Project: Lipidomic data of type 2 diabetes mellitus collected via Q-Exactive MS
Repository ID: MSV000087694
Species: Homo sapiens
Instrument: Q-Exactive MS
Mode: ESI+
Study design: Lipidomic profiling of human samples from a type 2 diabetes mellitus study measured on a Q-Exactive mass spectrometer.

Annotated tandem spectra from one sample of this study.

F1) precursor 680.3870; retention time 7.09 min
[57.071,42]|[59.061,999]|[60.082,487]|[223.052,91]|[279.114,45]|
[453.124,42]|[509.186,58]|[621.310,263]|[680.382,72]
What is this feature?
Unknown.

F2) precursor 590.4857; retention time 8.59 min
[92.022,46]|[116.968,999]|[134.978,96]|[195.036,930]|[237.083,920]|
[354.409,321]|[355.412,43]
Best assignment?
Unassigned.

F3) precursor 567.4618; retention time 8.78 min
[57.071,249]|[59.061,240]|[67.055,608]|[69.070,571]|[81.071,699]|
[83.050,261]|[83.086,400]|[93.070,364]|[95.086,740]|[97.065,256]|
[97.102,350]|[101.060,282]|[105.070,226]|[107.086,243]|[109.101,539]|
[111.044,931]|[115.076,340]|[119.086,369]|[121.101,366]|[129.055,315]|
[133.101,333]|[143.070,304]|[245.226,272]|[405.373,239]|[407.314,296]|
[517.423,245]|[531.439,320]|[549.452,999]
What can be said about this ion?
Precursor ion composition C34H63O6+; no structure assigned.
Fragment ions: 549.452: C34H61O5+ loss of H2O; 405.373: C27H49O2+; 245.226: C18H29+; 143.070: C7H11O3+; 133.101: C10H13+; 129.055: C6H9O3+; 121.101: C9H13+; 119.086: C9H11+; 115.076: C6H11O2+; 111.044: C6H7O2+; 109.101: C8H13+; 107.086: C8H11+; 105.070: C8H9+; 101.060: C5H9O2+; 97.102: C7H13+; 97.065: C6H9O+; 95.086: C7H11+; 93.070: C7H9+; 83.086: C6H11+; 83.050: C5H7O+; 81.071: C6H9+; 69.070: C5H9+; 67.055: C5H7+; 57.071: C4H9+

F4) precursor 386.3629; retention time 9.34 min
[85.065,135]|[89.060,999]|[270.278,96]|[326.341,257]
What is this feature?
Composition C23H48NO3+; not identified further. (p = 0.95).
Fragment ions: 85.065: C5H9O+

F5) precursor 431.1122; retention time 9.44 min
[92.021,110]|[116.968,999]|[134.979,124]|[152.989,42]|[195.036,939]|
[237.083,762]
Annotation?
No confident match or formula.

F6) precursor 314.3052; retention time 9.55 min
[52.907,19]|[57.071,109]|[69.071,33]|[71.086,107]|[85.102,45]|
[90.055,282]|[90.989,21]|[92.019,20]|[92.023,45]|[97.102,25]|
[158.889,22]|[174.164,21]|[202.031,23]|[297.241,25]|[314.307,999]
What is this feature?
Composition C19H40NO2+; not identified further. (p = 0.99).
Fragment ions: 314.307: C19H40NO2+ precursor; 97.102: C7H13+; 90.055: C3H8NO2+; 85.102: C6H13+; 71.086: C5H11+; 69.071: C5H9+; 57.071: C4H9+

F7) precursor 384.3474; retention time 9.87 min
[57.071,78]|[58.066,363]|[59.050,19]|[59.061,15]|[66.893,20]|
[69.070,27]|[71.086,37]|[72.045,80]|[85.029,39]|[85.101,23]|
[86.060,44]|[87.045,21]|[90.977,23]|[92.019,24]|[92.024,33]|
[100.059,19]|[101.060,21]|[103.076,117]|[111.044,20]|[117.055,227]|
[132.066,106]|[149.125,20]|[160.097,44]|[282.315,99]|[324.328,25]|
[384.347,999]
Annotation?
Composition C23H46NO3+; not identified further. (p = 0.96).
Fragment ions: 384.347: C23H46NO3+ precursor; 324.328: C21H42NO+ loss of C2H4O2; 160.097: C7H14NO3+; 132.066: C5H10NO3+; 117.055: C5H9O3+; 111.044: C6H7O2+; 103.076: C5H11O2+; 101.060: C5H9O2+; 87.045: C4H7O2+; 86.060: C4H8NO+; 85.101: C6H13+; 85.029: C4H5O2+; 72.045: C3H6NO+; 71.086: C5H11+; 69.070: C5H9+; 59.050: C3H7O+; 58.066: C3H8N+; 57.071: C4H9+

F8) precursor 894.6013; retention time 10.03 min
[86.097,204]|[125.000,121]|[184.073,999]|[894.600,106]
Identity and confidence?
Level 4: C53H85NO8P+.
Fragment ions: 894.600: C53H85NO8P+ precursor; 184.073: C5H15NO4P+; 125.000: C2H6O4P+; 86.097: C5H12N+

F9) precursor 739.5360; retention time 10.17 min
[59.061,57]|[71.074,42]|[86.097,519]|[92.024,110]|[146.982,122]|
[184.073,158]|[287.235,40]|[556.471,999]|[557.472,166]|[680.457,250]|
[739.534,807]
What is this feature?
C39H77N2NaO7P+; most likely C39H77N2O7P as [M+Na]+. No structure assigned. Likely class: Sphingolipids. (p = 0.95).
Fragment ions: 739.534: C39H77N2NaO7P+ precursor; 556.471: C34H63NNaO3+; 287.235: C15H31N2O3+; 146.982: C2H5NaO4P+; 86.097: C5H12N+; 59.061: C2H7N2+

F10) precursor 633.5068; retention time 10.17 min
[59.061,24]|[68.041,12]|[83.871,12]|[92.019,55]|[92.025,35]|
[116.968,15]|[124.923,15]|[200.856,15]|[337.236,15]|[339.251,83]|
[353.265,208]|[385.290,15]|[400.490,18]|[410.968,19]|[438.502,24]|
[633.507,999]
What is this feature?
Unknown.

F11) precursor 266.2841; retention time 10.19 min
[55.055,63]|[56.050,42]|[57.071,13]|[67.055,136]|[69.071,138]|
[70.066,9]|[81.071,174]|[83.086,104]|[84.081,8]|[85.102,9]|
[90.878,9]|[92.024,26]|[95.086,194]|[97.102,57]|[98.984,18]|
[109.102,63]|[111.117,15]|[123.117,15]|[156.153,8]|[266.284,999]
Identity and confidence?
Composition C18H36N+; not identified further. (p = 1.00).
Fragment ions: 266.284: C18H36N+ precursor; 123.117: C9H15+; 111.117: C8H15+; 109.102: C8H13+; 97.102: C7H13+; 95.086: C7H11+; 85.102: C6H13+; 84.081: C5H10N+; 83.086: C6H11+; 81.071: C6H9+; 70.066: C4H8N+; 69.071: C5H9+; 67.055: C5H7+; 57.071: C4H9+; 56.050: C3H6N+; 55.055: C4H7+

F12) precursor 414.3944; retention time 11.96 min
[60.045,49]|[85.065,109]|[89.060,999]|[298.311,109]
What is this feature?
Best ion formula, uncertain: C25H52NO3+. (p = 0.82).
Fragment ions: 298.311: C19H40NO+; 85.065: C5H9O+; 60.045: C2H6NO+

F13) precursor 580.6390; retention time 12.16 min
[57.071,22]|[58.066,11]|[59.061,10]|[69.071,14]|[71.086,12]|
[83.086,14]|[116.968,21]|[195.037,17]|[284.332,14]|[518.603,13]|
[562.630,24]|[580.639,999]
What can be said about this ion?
Composition C39H82NO+; not identified further. (p = 0.98).
Fragment ions: 580.639: C39H82NO+ precursor; 562.630: C39H80N+ loss of H2O; 284.332: C19H42N+; 83.086: C6H11+; 71.086: C5H11+; 69.071: C5H9+; 58.066: C3H8N+; 57.071: C4H9+

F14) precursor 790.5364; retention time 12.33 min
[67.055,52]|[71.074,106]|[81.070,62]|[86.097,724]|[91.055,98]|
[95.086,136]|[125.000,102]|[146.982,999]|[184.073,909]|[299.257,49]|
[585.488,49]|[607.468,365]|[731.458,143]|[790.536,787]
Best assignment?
Composition C43H78NNaO8P+; not identified further. Likely class: Glycerophospholipids. (p = 0.93).
Fragment ions: 790.536: C43H78NNaO8P+ precursor; 146.982: C2H5NaO4P+; 95.086: C7H11+; 91.055: C7H7+; 86.097: C5H12N+; 81.070: C6H9+; 67.055: C5H7+

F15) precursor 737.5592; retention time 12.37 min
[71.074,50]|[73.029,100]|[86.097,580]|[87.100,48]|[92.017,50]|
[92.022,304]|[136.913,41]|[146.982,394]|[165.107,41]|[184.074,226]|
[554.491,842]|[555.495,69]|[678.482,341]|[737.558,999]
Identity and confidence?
C40H79N2NaO6P+; most likely C40H79N2O6P as [M+Na]+. No structure assigned. (p = 0.97).
Fragment ions: 737.558: C40H79N2NaO6P+ precursor; 554.491: C35H65NNaO2+; 86.097: C5H12N+; 73.029: C3H5O2+

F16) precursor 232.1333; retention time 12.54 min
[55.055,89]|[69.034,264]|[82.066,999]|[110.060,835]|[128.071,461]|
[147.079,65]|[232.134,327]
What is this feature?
C14H18NO2+; most likely C14H17NO2 as [M+H]+. No structure assigned. Likely class: Organooxygen compounds. (p = 0.97).
Fragment ions: 232.134: C14H18NO2+ precursor; 128.071: C6H10NO2+; 110.060: C6H8NO+; 82.066: C5H8N+; 69.034: C4H5O+; 55.055: C4H7+

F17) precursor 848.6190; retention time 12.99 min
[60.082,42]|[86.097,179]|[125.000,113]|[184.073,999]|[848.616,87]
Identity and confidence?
Composition C49H87NO8P+; not identified further. Likely class: Glycerophospholipids. (p = 0.99).
Fragment ions: 848.616: C49H87NO8P+ precursor; 184.073: C5H15NO4P+; 125.000: C2H6O4P+; 86.097: C5H12N+; 60.082: C3H10N+

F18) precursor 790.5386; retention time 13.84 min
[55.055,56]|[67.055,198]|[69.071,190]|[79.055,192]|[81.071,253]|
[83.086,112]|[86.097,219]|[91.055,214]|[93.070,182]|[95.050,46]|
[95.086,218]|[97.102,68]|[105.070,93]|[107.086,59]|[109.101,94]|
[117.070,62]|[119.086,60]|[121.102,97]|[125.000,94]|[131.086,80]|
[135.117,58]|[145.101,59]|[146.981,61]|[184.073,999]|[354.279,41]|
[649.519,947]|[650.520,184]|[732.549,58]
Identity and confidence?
Composition C45H77NO8P+; not identified further. Likely class: Glycerophospholipids. (p = 1.00).
Fragment ions: 354.279: C24H36NO+; 184.073: C5H15NO4P+; 145.101: C11H13+; 135.117: C10H15+; 131.086: C10H11+; 125.000: C2H6O4P+; 121.102: C9H13+; 119.086: C9H11+; 117.070: C9H9+; 109.101: C8H13+; 107.086: C8H11+; 105.070: C8H9+; 97.102: C7H13+; 95.086: C7H11+; 95.050: C6H7O+; 93.070: C7H9+; 91.055: C7H7+; 86.097: C5H12N+; 83.086: C6H11+; 81.071: C6H9+; 79.055: C6H7+; 69.071: C5H9+; 67.055: C5H7+; 55.055: C4H7+

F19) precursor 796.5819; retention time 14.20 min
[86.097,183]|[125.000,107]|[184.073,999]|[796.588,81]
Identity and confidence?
Best ion formula, uncertain: C45H83NO8P+.
Fragment ions: 796.588: C45H83NO8P+ precursor; 184.073: C5H15NO4P+; 125.000: C2H6O4P+; 86.097: C5H12N+

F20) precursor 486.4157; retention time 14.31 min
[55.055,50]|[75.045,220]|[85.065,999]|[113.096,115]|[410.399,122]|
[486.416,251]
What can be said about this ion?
Best ion formula, uncertain: C28H56NO5+. (p = 0.60).
Fragment ions: 486.416: C28H56NO5+ precursor; 113.096: C7H13O+; 85.065: C5H9O+; 75.045: C3H7O2+; 55.055: C4H7+
